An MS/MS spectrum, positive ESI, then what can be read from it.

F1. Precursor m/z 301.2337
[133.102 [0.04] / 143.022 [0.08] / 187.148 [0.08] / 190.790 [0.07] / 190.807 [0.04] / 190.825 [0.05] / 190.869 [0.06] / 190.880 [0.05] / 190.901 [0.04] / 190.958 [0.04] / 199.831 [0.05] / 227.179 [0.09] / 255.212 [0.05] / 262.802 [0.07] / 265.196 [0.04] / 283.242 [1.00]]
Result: Unassigned. tR 555 s.

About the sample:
Organism: Homo sapiens
MS platform: LTQ Orbitrap
Treatment: blueberry (Vaccinium corymbosum) supplement
Material: urine
Time: 24 h
Method: positive ionization, DDA, LTQ Orbitrap
Dataset: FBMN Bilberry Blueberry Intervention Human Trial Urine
Tags: Metabolomics, Clinical trial, Human Urine, High Resolution LC-MS
